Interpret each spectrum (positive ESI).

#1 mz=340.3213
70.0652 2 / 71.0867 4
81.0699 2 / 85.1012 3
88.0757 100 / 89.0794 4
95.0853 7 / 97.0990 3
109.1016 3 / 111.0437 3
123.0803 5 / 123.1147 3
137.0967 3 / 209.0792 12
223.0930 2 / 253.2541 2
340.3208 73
Likely formula C21H41NO2 ([M+H]+, ion C21H42NO2+). Confidence 0.78. Retention 9.2 min.
Possible structures for C21H41NO2 [M+H]+ (probability): 1-morpholin-4-ylheptadecan-1-one, CCCCCCCCCCCCCCCCC(=O)N1CCOCC1 0.28; other 0.72
Fragment ions: 88.0757 C4H10NO+; 95.0853 C7H11+; 340.3208 C21H42NO2+ (precursor)

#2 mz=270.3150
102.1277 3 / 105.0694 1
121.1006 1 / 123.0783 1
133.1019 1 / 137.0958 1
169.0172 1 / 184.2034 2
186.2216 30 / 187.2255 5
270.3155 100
The ion is C18H40N+. Likely class: Organonitrogen compounds. Possibly formed in the source. Confidence 1.00. Retention 6.8 min.
Fragment ions: 102.1277 C6H16N+ (loss of C12H24); 186.2216 C12H28N+ (loss of C6H12); 270.3155 C18H40N+ (precursor)

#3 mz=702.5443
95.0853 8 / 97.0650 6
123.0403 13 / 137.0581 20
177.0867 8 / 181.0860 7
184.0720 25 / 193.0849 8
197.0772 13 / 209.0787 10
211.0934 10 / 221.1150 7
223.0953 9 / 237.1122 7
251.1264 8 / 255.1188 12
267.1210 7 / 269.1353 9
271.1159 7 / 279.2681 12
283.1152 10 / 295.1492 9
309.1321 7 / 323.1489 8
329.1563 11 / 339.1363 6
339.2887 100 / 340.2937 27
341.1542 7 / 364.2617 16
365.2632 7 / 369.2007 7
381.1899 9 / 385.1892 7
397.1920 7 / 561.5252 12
The ion is C39H77NO7P+. Likely class: Glycerophospholipids. Confidence 0.98. Retention 8.6 min.
Fragment ions: 95.0853 C7H11+; 97.0650 C6H9O+; 184.0720 C5H15NO4P+; 223.0953 C12H15O4+; 251.1264 C14H19O4+; 279.2681 C19H35O+; 339.2887 C21H39O3+; 369.2007 C16H34O7P+; 561.5252 C37H69O3+ (loss of C2H8NO4P)

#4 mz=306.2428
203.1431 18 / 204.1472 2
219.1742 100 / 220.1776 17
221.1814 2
The ion is C19H32NO2+. Likely class: Benzene and substituted derivatives. Confidence 1.00. Retention 5.1 min.
Fragment ions: 203.1431 C14H19O+ (loss of C5H13NO); 219.1742 C15H23O+ (loss of C4H9NO)

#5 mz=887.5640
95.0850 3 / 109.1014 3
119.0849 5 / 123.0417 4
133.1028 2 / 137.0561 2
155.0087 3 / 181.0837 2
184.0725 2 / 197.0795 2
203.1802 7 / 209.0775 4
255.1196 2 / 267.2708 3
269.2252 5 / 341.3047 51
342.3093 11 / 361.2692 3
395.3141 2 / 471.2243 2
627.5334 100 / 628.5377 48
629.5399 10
Likely formula C47H83O13P ([M+H]+, ion C47H84O13P+). Likely class: Glycerophospholipids. Confidence 0.98. Retention 9.6 min.
Fragment ions: 119.0849 C9H11+; 269.2252 C20H29+; 341.3047 C21H41O3+; 627.5334 C41H71O4+

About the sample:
Source given for the study: food metagenome
Mass spectrometer: maXis
Preparation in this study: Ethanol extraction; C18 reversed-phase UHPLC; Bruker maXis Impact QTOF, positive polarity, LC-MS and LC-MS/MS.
Material: food
Setting: Amazon food
Extract: ethanol
Method: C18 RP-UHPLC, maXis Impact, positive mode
Food: Pasta with cheese
Study: UrbanizationGradient Foods
